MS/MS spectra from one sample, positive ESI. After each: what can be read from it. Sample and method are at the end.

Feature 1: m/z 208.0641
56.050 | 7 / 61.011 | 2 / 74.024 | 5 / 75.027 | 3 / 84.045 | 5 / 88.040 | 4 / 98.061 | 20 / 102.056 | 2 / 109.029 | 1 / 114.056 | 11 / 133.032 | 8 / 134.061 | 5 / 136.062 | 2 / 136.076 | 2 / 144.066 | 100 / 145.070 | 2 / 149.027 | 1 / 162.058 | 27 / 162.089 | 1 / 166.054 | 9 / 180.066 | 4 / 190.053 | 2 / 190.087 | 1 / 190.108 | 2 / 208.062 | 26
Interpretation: Ion formula C7H14NO4S+; adduct and structure open. Class: Carboxylic acids and derivatives. Elutes at 2.6 min.
Peaks:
  56.050 C3H6N+
  74.024 C2H4NO2+
  84.045 C4H6NO+
  88.040 C3H6NO2+
  98.061 C5H8NO+
  114.056 C5H8NO2+ (C2H6O2S lost)
  133.032 C5H9O2S+ (C2H5NO2 lost)
  144.066 C6H10NO3+ (CH4OS lost)
  162.058 C6H12NO2S+ (CH2O2 lost)
  166.054 C5H12NO3S+ (C2H2O lost)

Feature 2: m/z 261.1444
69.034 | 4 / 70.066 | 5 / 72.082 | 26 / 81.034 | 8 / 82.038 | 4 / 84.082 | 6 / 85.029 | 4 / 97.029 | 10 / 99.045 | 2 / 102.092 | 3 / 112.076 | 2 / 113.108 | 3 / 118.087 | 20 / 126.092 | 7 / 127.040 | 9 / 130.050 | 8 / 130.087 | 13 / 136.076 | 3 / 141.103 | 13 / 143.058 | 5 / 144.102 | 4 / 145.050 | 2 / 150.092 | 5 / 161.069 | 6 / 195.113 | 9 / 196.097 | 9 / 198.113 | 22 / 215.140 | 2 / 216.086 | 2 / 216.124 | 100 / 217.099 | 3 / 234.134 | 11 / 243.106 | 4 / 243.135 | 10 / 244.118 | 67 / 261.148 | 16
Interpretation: Ion formula C11H21N2O5+; adduct and structure open. Elutes at 2.6 min.
Peaks:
  70.066 C4H8N+
  72.082 C4H10N+
  81.034 C5H5O+
  84.082 C5H10N+
  97.029 C5H5O2+
  118.087 C5H12NO2+
  126.092 C7H12NO+
  127.040 C6H7O3+
  130.050 C5H8NO3+
  130.087 C6H12NO2+
  141.103 C7H13N2O+
  150.092 C9H12NO+
  195.113 C10H15N2O2+ (CH6O3 lost)
  196.097 C10H14NO3+ (CH7NO2 lost)
  198.113 C10H16NO3+ (CH5NO2 lost)
  216.124 C10H18NO4+ (CH3NO lost)
  234.134 C10H20NO5+ (HCN lost)
  243.135 C11H19N2O4+ (H2O lost)
  244.118 C11H18NO5+ (NH3 lost)
  261.148 C11H21N2O5+ precursor

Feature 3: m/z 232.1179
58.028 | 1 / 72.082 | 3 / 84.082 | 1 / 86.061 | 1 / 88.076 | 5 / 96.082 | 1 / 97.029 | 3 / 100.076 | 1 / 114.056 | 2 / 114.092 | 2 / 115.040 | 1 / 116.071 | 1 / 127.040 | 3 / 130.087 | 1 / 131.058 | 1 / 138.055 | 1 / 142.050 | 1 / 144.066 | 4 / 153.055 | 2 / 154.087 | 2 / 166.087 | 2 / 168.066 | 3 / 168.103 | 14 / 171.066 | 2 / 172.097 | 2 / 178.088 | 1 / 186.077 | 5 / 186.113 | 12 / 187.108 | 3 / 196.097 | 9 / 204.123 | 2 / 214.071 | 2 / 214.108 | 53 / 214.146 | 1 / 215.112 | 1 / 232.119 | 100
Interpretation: Ion formula C10H18NO5+; adduct and structure open. Elutes at 2.6 min.
Peaks:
  72.082 C4H10N+
  88.076 C4H10NO+
  97.029 C5H5O2+
  114.056 C5H8NO2+
  127.040 C6H7O3+
  144.066 C6H10NO3+ (C4H8O2 lost)
  168.066 C8H10NO3+ (C2H8O2 lost)
  168.103 C9H14NO2+ (CH2O2 + H2O lost)
  186.077 C8H12NO4+ (C2H6O lost)
  186.113 C9H16NO3+ (CH2O2 lost)
  196.097 C10H14NO3+ (2 H2O lost)
  214.108 C10H16NO4+ (H2O lost)
  232.119 C10H18NO5+ precursor

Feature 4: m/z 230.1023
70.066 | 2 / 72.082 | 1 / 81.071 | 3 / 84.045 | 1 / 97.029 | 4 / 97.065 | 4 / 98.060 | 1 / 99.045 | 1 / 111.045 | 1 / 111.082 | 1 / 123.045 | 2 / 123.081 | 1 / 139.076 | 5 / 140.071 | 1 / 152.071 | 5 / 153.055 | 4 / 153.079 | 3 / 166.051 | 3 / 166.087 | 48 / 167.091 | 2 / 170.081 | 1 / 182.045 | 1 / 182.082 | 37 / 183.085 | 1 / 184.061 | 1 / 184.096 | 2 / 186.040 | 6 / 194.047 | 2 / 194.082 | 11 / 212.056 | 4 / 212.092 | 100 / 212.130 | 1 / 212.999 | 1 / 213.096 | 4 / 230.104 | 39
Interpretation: Ion formula C10H16NO5+; adduct and structure open. Elutes at 2.6 min.
Peaks:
  139.076 C8H11O2+ (C2H5NO3 lost)
  152.071 C8H10NO2+ (C2H6O3 lost)
  166.087 C9H12NO2+ (CH2O2 + H2O lost)
  182.082 C9H12NO3+ (CH4O2 lost)
  186.040 C7H8NO5+ (C3H8 lost)
  194.082 C10H12NO3+ (2 H2O lost)
  212.092 C10H14NO4+ (H2O lost)
  230.104 C10H16NO5+ precursor

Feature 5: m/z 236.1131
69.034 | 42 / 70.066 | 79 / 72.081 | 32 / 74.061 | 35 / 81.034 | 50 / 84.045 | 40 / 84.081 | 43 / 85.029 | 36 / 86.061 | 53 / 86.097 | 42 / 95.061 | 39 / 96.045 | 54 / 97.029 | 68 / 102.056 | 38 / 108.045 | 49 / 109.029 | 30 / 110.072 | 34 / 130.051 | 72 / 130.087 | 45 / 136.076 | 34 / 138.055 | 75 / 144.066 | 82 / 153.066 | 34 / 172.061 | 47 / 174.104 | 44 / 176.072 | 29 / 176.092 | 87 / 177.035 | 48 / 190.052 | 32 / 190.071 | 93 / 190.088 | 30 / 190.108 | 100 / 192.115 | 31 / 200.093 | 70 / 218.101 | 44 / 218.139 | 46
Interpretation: C9H18NO6+; most likely C9H17NO6 as [M+H]+. No structure assigned. Elutes at 2.6 min.
Peaks:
  69.034 C4H5O+
  70.066 C4H8N+
  72.081 C4H10N+
  74.061 C3H8NO+
  81.034 C5H5O+
  84.045 C4H6NO+
  84.081 C5H10N+
  85.029 C4H5O2+
  86.061 C4H8NO+
  86.097 C5H12N+
  96.045 C5H6NO+
  97.029 C5H5O2+
  102.056 C4H8NO2+
  108.045 C6H6NO+
  109.029 C6H5O2+
  130.051 C5H8NO3+
  130.087 C6H12NO2+
  136.076 C8H10NO+
  138.055 C7H8NO2+ (C2H10O4 lost)
  144.066 C6H10NO3+ (C3H8O3 lost)
  172.061 C7H10NO4+ (C2H8O2 lost)
  176.092 C7H14NO4+ (C2H4O2 lost)
  190.071 C7H12NO5+ (C2H6O lost)
  190.108 C8H16NO4+ (CH2O2 lost)
  200.093 C9H14NO4+ (2 H2O lost)

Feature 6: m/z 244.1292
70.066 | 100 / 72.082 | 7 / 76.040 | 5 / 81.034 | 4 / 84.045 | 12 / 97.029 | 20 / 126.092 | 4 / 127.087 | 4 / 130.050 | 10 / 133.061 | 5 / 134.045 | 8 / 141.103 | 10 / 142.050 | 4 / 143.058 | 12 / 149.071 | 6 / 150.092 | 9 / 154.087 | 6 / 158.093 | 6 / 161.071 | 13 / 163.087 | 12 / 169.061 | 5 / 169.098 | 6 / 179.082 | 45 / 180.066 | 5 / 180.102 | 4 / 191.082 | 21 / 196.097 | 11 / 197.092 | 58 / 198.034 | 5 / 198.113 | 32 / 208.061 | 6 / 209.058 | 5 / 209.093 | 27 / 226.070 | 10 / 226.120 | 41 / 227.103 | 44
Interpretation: Tentative composition C10H18N3O4+. Elutes at 2.6 min.
Peaks:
  70.066 C4H8N+
  72.082 C4H10N+
  76.040 C2H6NO2+
  81.034 C5H5O+
  84.045 C4H6NO+
  97.029 C5H5O2+
  126.092 C7H12NO+
  127.087 C6H11N2O+
  130.050 C5H8NO3+
  133.061 C4H9N2O3+
  134.045 C4H8NO4+
  141.103 C7H13N2O+
  149.071 C8H9N2O+ (C2H9NO3 lost)
  150.092 C9H12NO+ (CH6N2O3 lost)
  154.087 C8H12NO2+ (C2H6N2O2 lost)
  158.093 C6H12N3O2+ (C4H6O2 lost)
  161.071 C9H9N2O+ (CH9NO3 lost)
  163.087 C9H11N2O+ (CH7NO3 lost)
  169.061 C7H9N2O3+ (C3H9NO lost)
  169.098 C8H13N2O2+ (C2H5NO2 lost)
  179.082 C9H11N2O2+ (CH7NO2 lost)
  180.066 C9H10NO3+ (CH8N2O lost)
  191.082 C10H11N2O2+ (2 H2O + NH3 lost)
  197.092 C9H13N2O3+ (CH5NO lost)
  209.093 C10H13N2O3+ (H2O + NH3 lost)
  226.120 C10H16N3O3+ (H2O lost)
  227.103 C10H15N2O4+ (NH3 lost)

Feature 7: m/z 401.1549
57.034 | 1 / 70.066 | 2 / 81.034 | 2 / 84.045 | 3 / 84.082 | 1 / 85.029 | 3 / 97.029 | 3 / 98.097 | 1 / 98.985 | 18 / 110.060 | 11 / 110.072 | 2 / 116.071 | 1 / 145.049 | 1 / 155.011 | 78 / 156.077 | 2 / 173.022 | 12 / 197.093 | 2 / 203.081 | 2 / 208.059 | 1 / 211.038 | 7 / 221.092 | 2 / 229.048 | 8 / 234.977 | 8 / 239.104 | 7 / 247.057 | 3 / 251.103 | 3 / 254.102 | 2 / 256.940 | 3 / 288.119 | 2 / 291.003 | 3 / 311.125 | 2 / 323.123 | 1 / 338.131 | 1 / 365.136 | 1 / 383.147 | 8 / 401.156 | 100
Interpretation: No confident match or formula. Elutes at 2.6 min.

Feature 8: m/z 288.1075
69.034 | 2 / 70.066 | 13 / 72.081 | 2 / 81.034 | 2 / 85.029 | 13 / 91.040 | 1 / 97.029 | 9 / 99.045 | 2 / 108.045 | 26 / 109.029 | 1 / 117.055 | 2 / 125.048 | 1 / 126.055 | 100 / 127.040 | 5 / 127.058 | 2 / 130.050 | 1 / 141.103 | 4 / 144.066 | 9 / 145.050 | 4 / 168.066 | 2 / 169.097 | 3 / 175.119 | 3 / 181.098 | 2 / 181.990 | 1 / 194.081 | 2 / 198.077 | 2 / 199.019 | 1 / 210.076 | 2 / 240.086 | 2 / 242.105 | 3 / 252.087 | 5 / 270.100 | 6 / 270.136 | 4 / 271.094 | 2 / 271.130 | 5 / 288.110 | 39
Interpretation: Ion formula C12H18NO7+; adduct and structure open. Elutes at 2.6 min.
Peaks:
  70.066 C4H8N+
  85.029 C4H5O2+
  97.029 C5H5O2+
  108.045 C6H6NO+
  126.055 C6H8NO2+
  127.040 C6H7O3+
  144.066 C6H10NO3+
  252.087 C12H14NO5+ (2 H2O lost)
  288.110 C12H18NO7+ precursor

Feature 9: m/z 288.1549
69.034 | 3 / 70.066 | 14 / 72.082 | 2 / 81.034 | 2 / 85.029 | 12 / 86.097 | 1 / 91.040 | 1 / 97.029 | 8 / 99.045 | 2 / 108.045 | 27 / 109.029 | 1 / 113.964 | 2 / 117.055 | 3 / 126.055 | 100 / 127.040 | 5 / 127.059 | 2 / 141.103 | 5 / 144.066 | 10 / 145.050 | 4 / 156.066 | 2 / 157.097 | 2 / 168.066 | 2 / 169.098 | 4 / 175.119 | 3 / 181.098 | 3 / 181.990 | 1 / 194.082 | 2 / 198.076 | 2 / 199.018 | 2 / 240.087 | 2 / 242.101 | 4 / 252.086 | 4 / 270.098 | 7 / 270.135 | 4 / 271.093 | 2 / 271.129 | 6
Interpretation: C12H22N3O5+; most likely C12H21N3O5 as [M+H]+. No structure assigned. Elutes at 2.6 min.
Peaks:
  70.066 C4H8N+
  85.029 C4H5O2+
  97.029 C5H5O2+
  108.045 C6H6NO+
  126.055 C6H8NO2+
  127.040 C6H7O3+
  141.103 C7H13N2O+
  144.066 C6H10NO3+
  271.129 C12H19N2O5+ (NH3 lost)

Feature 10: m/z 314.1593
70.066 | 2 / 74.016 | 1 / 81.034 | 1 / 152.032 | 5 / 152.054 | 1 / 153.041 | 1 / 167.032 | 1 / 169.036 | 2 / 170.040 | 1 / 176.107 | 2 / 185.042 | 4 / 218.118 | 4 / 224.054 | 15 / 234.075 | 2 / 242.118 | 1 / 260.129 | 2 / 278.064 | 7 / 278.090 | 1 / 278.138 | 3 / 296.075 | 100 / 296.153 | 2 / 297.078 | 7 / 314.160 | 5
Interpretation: Unknown. Elutes at 2.6 min.

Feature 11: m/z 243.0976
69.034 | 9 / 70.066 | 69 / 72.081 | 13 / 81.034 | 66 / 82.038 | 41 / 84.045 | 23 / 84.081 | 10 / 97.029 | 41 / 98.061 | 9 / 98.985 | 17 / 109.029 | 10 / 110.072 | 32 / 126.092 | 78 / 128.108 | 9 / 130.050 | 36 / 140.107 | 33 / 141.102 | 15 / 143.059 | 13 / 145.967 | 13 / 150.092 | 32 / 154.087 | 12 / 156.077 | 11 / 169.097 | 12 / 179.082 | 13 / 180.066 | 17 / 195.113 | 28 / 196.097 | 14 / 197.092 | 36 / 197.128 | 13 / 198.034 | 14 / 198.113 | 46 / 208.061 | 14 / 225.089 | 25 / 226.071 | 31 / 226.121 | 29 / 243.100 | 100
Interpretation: C10H15N2O5+; most likely C10H14N2O5 as [M+H]+. No structure assigned. Class: Carboxylic acids and derivatives. Elutes at 2.6 min.
Peaks:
  69.034 C4H5O+
  70.066 C4H8N+
  72.081 C4H10N+
  81.034 C5H5O+
  84.045 C4H6NO+
  84.081 C5H10N+
  97.029 C5H5O2+
  98.061 C5H8NO+
  109.029 C6H5O2+
  126.092 C7H12NO+
  128.108 C7H14NO+
  130.050 C5H8NO3+
  140.107 C8H14NO+
  141.102 C7H13N2O+
  150.092 C9H12NO+ (CH3NO4 lost)
  154.087 C8H12NO2+ (C2H3NO3 lost)
  169.097 C8H13N2O2+ (C2H2O3 lost)
  179.082 C9H11N2O2+ (CH2O2 + H2O lost)
  180.066 C9H10NO3+ (CH5NO2 lost)
  197.092 C9H13N2O3+ (CH2O2 lost)
  208.061 C10H10NO4+ (H2O + NH3 lost)
  225.089 C10H13N2O4+ (H2O lost)
  226.071 C10H12NO5+ (NH3 lost)
  243.100 C10H15N2O5+ precursor

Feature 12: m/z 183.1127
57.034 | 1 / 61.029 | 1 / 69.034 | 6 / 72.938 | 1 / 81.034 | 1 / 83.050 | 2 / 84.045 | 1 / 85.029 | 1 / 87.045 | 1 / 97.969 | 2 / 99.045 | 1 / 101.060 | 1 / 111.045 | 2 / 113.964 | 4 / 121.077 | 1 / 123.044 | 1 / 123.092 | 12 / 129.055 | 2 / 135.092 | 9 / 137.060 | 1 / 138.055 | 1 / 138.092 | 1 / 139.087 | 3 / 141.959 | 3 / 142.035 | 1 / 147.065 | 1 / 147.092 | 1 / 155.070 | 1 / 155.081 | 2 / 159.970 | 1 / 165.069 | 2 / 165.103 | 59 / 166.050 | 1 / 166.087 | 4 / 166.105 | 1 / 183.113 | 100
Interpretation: C9H15N2O2+; most likely C9H14N2O2 as [M+H]+. No structure assigned. Elutes at 2.6 min.
Peaks:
  69.034 C4H5O+
  123.092 C7H11N2+ (C2H4O2 lost)
  135.092 C8H11N2+ (CH4O2 lost)
  139.087 C7H11N2O+ (C2H4O lost)
  165.103 C9H13N2O+ (H2O lost)
  166.087 C9H12NO2+ (NH3 lost)
  183.113 C9H15N2O2+ precursor

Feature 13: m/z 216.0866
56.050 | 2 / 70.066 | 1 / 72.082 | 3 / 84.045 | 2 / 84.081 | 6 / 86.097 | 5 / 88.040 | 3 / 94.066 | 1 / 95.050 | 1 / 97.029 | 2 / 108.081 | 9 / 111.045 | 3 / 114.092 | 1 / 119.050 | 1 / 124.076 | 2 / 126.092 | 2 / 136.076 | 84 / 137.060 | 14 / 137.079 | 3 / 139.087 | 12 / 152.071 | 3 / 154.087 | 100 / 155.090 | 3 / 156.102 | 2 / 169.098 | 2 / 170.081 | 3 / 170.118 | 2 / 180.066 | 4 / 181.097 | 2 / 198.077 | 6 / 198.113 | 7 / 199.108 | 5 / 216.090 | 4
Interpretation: Ion formula C9H14NO5+; adduct and structure open. Elutes at 2.6 min.
Peaks:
  84.081 C5H10N+
  86.097 C5H12N+
  108.081 C7H10N+
  136.076 C8H10NO+ (CH4O4 lost)
  137.060 C8H9O2+ (CH5NO3 lost)
  154.087 C8H12NO2+ (CH2O3 lost)
  198.077 C9H12NO4+ (H2O lost)
  216.090 C9H14NO5+ precursor

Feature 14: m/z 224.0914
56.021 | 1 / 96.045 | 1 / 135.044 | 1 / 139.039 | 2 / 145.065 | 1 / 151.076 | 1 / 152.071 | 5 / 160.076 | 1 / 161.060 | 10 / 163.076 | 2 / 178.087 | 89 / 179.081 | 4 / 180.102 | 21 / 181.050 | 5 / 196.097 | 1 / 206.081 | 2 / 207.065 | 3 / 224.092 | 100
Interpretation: Ion formula C11H14NO4+; adduct and structure open. Elutes at 2.6 min.
Peaks:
  152.071 C8H10NO2+ (C3H4O2 lost)
  161.060 C10H9O2+ (CH5NO2 lost)
  178.087 C10H12NO2+ (CH2O2 lost)
  180.102 C10H14NO2+ (CO2 lost)
  181.050 C9H9O4+ (C2H5N lost)
  224.092 C11H14NO4+ precursor

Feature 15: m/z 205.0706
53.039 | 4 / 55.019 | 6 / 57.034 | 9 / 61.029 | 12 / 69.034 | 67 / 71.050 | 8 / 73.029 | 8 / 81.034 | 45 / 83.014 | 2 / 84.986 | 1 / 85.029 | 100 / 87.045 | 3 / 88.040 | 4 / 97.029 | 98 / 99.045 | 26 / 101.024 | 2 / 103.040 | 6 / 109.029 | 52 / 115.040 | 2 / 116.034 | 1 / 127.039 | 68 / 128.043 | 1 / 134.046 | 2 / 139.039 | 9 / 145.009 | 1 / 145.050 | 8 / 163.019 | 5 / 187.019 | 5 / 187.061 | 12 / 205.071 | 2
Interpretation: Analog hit: 1,6-anhydro-b-glucose | OC1C2COC(O2)C(O)C1O | [M+H]+ | delta +42.0106 | +C2H2O. Formula C8H12O6, [M+H]+. The scaffold is a hypothesis. Elutes at 2.7 min.
Peaks:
  53.039 C4H5+
  55.019 C3H3O+
  57.034 C3H5O+
  61.029 C2H5O2+
  69.034 C4H5O+
  71.050 C4H7O+
  73.029 C3H5O2+
  81.034 C5H5O+
  85.029 C4H5O2+
  87.045 C4H7O2+
  97.029 C5H5O2+
  99.045 C5H7O2+
  101.024 C4H5O3+
  103.040 C4H7O3+
  109.029 C6H5O2+ (C2H8O4 lost)
  115.040 C5H7O3+ (C3H6O3 lost)
  127.039 C6H7O3+ (C2H6O3 lost)
  139.039 C7H7O3+ (CH6O3 lost)
  145.050 C6H9O4+ (C2H4O2 lost)
  205.071 C8H13O6+ precursor

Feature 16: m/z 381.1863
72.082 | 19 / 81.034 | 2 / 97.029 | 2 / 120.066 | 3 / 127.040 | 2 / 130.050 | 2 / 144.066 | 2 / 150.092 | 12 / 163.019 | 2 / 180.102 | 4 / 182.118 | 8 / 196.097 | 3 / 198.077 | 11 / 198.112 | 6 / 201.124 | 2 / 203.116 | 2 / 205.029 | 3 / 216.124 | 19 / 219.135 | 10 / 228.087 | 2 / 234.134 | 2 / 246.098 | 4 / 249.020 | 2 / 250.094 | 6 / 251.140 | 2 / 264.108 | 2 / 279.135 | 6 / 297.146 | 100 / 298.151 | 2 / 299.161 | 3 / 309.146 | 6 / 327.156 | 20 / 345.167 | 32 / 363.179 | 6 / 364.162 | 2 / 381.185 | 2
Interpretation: C15H29N2O9+; most likely C15H28N2O9 as [M+H]+. No structure assigned. Class: Carboxylic acids and derivatives. Elutes at 2.7 min.
Peaks:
  72.082 C4H10N+
  150.092 C9H12NO+
  180.102 C10H14NO2+
  182.118 C10H16NO2+
  198.077 C9H12NO4+
  198.112 C10H16NO3+
  216.124 C10H18NO4+
  219.135 C9H19N2O4+
  246.098 C10H16NO6+
  250.094 C9H16NO7+
  279.135 C14H19N2O4+
  297.146 C14H21N2O5+ (CH8O4 lost)
  309.146 C15H21N2O5+ (H8O4 lost)
  327.156 C15H23N2O6+ (3 H2O lost)
  345.167 C15H25N2O7+ (2 H2O lost)
  381.185 C15H29N2O9+ precursor

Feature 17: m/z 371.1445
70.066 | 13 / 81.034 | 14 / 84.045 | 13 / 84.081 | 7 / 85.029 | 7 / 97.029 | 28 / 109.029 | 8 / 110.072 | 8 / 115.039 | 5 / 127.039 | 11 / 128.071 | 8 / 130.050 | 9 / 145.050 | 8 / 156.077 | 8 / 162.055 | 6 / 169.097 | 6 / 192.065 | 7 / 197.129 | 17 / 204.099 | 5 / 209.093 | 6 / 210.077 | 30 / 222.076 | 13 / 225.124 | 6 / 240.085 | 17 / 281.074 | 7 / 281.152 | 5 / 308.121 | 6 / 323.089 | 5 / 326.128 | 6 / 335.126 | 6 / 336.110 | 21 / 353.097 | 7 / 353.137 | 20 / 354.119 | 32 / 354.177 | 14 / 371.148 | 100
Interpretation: Tentative composition C16H23N2O8+. Elutes at 2.7 min.
Peaks:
  70.066 C4H8N+
  81.034 C5H5O+
  84.045 C4H6NO+
  84.081 C5H10N+
  85.029 C4H5O2+
  97.029 C5H5O2+
  109.029 C6H5O2+
  115.039 C5H7O3+
  127.039 C6H7O3+
  128.071 C6H10NO2+
  130.050 C5H8NO3+
  145.050 C6H9O4+
  197.129 C10H17N2O2+
  209.093 C10H13N2O3+
  210.077 C10H12NO4+
  222.076 C11H12NO4+
  225.124 C11H17N2O3+
  281.152 C14H21N2O4+ (C2H2O4 lost)
  323.089 C14H15N2O7+ (C2H8O lost)
  335.126 C16H19N2O6+ (2 H2O lost)
  336.110 C16H18NO7+ (H2O + NH3 lost)
  354.119 C16H20NO8+ (NH3 lost)
  371.148 C16H23N2O8+ precursor

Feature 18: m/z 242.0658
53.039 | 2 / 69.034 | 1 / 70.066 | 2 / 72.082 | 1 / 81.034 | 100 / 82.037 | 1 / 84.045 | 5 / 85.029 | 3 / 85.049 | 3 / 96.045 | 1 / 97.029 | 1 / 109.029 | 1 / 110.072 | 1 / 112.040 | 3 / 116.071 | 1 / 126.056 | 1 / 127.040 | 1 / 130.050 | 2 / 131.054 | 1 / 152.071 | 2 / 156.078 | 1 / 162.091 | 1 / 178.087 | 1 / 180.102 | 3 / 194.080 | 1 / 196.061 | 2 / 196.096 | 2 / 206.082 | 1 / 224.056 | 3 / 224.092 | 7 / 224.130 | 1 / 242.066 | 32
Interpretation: Ion formula C10H12NO6+; adduct and structure open. Elutes at 2.7 min.
Peaks:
  81.034 C5H5O+
  84.045 C4H6NO+
  242.066 C10H12NO6+ precursor

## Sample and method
Source given for the study: cereal vinegar sediment (food)
Acquired on: Q Exactive HF-X
Method: positive mode, HSS T3, Q Exactive HF-X
Extract: 80% methanol
Material: cereal vinegar sediment
Title: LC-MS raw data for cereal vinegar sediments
